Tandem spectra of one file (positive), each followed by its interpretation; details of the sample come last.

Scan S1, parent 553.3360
133.085 3 C6H13O3+
169.049 7
187.059 9
211.131 67
212.135 4
237.141 3
239.162 8
357.189 66
358.193 19
383.201 3 C18H32NaO7+
385.214 6
407.275 49 C22H40NaO5+
408.276 13
409.294 23
410.294 3
473.355 2
481.321 3
553.335 100 C28H50NaO9+ precursor
Interpretation: C28H50NaO9+; most likely C28H50O9 as [M+Na]+. No structure assigned. Likely class: Fatty Acyls. (p = 0.95). Eluted at 5.6 min.
Candidates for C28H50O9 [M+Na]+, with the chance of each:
CCCCCCC=CCC(CC(=O)OC(CCCCCCC)CC(=O)O)OC1OC(C)C(O)C(O)C1O: 0.12
CCCCCCCC=CC(CC(=O)O)OC(=O)CC(CCCCCCC)OC1OC(C)C(O)C(O)C1O (in silico): 0.11
something else: 0.77

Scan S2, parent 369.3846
81.071 5 C6H9+
95.087 4 C7H11+
120.046 6
157.136 4
159.067 7
163.055 3
172.081 4
175.070 4
184.072 4
187.103 4
189.052 5
198.088 5
310.294 4
324.326 100 C21H42NO+ (loss of C2H7N)
325.331 12
326.307 7
366.309 4
367.274 7
Interpretation: The ion is C23H49N2O+. (p = 0.92). Eluted at 5.9 min.
Candidates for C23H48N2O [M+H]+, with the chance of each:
Stearamidopropyl dimethylamine, CCCCCCCCCCCCCCCCCC(=O)NCCCN(C)C: 0.36
N-[3-(dimethylamino)propyl]-16-methylheptadecanamide, CC(C)CCCCCCCCCCCCCCC(=O)NCCCN(C)C: 0.14
N-[1-(dimethylamino)propan-2-yl]octadecanamide, CCCCCCCCCCCCCCCCCC(=O)NC(C)CN(C)C: 0.04
something else: 0.46

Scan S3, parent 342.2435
146.058 4
158.061 9 C10H8NO+
159.068 41
160.072 13
162.059 5
172.075 23 C11H10NO+
175.063 10
176.073 4
184.076 10 C12H10NO+
185.077 4
186.092 5 C12H12NO+
196.074 5
199.089 5
214.097 5
254.161 4
324.231 7 C22H30NO+ (loss of H2O)
340.233 6
342.242 100 C22H32NO2+ precursor
Interpretation: C22H32NO2+; most likely C22H31NO2 as [M+H]+. No structure assigned. Likely class: Quinolines and derivatives. (p = 0.93). Eluted at 5.4 min.

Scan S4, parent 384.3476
79.058 4
81.068 6 C6H9+
83.086 7 C6H11+
85.096 4
97.099 7
121.103 10 C9H13+
139.115 4
172.072 5
186.084 4
195.183 5
213.204 4
223.186 4
268.263 4
321.315 4 C22H41O+ (loss of CH5NO2)
324.326 100 C21H42NO+ (loss of C2H4O2)
325.331 19
338.344 6 C22H44NO+ (loss of CH2O2)
382.317 6
Interpretation: The ion is C23H46NO3+. (p = 0.95). Eluted at 6.6 min.

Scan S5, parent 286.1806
93.059 7
146.060 17 C9H8NO+
147.065 12
159.073 6
172.064 8
174.059 10
175.063 92
176.074 5
184.075 8 C12H10NO+
186.055 85 C11H8NO2+
187.058 11
188.071 47 C11H10NO2+ (loss of C7H14)
189.081 7
198.097 8
201.077 6
216.108 5
283.202 6
286.178 100 C18H24NO2+ precursor
Interpretation: C18H24NO2+; most likely C18H23NO2 as [M+H]+. No structure assigned. Likely class: Quinolines and derivatives. (p = 0.92). Eluted at 6.2 min.
Candidates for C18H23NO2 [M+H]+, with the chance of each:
1-hydroxy-2-(non-1-en-1-yl)quinolin-4-one, CCCCCCCC=Cc1cc(=O)c2ccccc2n1O: 0.30
CCCCCCCC=Cc1[nH]c2ccccc2c(=O)c1O (in silico): 0.12
something else: 0.58

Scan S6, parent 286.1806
146.059 8 C9H8NO+
147.069 7
159.071 6
162.048 3
172.076 4 C11H10NO+
174.056 5 C10H8NO2+
175.064 44
176.071 10 C10H10NO2+
183.071 5
186.057 67 C11H8NO2+
187.061 8
188.069 18 C11H10NO2+ (loss of C7H14)
189.077 4
201.081 5
202.090 7
203.090 3
214.094 5
286.181 100 C18H24NO2+ precursor
Interpretation: C18H24NO2+; most likely C18H23NO2 as [M+H]+. No structure assigned. Likely class: Quinolines and derivatives. (p = 0.94). Eluted at 8.4 min.
Candidates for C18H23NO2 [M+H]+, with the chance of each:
1-hydroxy-2-(non-1-en-1-yl)quinolin-4-one, CCCCCCCC=Cc1cc(=O)c2ccccc2n1O: 0.30
CCCCCCCC=Cc1[nH]c2ccccc2c(=O)c1O (in silico): 0.12
something else: 0.58

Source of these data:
Sample origin: Pseudomonas aeruginosa
Mass spectrometer: microTOF LC
Strain: PA14
Extract: ethyl acetate/methanol
Genotype: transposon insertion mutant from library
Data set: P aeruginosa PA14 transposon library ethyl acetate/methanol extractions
